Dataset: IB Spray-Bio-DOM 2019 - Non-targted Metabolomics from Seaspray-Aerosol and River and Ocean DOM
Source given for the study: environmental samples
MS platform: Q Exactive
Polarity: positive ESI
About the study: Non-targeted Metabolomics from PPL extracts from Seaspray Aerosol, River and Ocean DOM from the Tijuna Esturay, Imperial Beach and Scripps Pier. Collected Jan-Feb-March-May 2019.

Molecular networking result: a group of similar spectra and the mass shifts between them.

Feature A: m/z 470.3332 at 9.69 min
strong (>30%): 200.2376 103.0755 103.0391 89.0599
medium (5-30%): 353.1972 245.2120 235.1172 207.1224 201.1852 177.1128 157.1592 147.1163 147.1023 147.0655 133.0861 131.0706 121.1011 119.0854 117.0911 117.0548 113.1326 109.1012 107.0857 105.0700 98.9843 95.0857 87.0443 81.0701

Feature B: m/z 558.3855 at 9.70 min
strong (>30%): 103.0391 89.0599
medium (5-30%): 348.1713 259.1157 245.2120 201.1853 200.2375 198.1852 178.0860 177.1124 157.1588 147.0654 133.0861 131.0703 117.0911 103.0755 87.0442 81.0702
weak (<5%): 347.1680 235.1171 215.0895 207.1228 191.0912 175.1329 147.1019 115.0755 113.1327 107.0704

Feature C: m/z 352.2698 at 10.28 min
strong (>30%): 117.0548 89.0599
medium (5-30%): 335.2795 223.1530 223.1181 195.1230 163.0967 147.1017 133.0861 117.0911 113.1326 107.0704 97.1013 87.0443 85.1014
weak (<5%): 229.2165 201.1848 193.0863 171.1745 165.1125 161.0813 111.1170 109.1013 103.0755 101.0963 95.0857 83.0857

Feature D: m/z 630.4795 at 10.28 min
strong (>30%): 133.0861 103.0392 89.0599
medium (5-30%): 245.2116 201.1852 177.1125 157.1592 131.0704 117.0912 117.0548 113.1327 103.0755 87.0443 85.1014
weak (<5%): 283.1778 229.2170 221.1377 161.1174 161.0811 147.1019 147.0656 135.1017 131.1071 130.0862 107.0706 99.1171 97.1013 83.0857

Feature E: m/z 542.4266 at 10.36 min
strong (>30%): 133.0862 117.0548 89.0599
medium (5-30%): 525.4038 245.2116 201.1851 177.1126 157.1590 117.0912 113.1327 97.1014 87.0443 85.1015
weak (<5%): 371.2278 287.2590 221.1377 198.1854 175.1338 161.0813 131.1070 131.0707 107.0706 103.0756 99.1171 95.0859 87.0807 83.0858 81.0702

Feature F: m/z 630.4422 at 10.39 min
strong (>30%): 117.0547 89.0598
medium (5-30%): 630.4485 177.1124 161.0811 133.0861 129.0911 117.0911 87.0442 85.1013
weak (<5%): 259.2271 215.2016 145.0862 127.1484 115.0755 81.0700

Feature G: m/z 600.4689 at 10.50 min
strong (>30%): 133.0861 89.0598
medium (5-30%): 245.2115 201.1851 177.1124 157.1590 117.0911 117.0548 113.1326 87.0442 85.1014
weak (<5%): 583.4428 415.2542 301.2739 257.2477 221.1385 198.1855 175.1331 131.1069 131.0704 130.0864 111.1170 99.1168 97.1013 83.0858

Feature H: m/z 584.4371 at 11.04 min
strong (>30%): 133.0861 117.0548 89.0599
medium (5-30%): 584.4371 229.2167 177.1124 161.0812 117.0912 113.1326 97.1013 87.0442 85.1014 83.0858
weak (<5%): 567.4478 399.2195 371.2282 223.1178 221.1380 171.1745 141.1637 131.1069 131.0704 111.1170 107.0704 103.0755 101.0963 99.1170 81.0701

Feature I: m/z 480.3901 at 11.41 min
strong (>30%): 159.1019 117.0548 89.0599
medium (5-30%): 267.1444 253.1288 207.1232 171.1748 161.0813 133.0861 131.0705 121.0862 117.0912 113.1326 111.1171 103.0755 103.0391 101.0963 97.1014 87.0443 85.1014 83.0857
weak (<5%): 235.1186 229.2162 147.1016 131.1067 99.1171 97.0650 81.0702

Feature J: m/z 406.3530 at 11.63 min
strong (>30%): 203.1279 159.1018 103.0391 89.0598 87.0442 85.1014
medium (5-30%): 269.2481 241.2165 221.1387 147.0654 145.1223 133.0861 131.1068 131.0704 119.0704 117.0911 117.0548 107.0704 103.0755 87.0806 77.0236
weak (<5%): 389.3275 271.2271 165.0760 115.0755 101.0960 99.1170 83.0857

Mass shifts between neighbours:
G - E: 58.0422 (+C3H6O)
D - G: 30.0106 (+CH2O)
H - E: 42.0104 (+C2H2O)
E - I: 62.0365 (+C2H6O2)
D - A: 160.1463 (+C9H20O2)
F - H: 46.0051 (+CH2O2)
H - C: 232.1672 (+C12H24O4)
I - J: 74.0371 (+C3H6O2)
B - A: 88.0523 (+C4H8O2)

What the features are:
G: C30H62O10, [M+NH4]+: Polidocanol or an isomer (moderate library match). CCCCCCCCCCCCOCCOCCOCCOCCOCCOCCOCCOCCOCCO Chain isomers are possible.
E: Ion C27H60NO9+, likely [M+NH4]+ of C27H56O9; structure open.
D: Ion formula probably C31H68NO11+.
H: Ion C29H62NO10+, likely [M+NH4]+ of C29H58O10; structure open.
I: Main product ions: 159.1019 C8H15O3+, 117.0912 C6H13O2+, 117.0548 C5H9O3+, 103.0391 C4H7O3+, 87.0443 C4H7O2+, 85.1014 C6H13+. Ion formula probably C25H54NO7+.
A: Ion formula C22H48NO9+; adduct and structure open.
F: Ion C30H64NO12+, likely [M+NH4]+ of C30H60O12; structure open.
C: Ion C17H38NO6+, likely [M+NH4]+ of C17H34O6; structure open.
J: Ion C22H48NO5+, likely [M+NH4]+ of C22H44O5; structure open.
B: Ion C26H56NO11+, likely [M+NH4]+ of C26H52O11; structure open. Likely class: Carboxylic acids and derivatives.
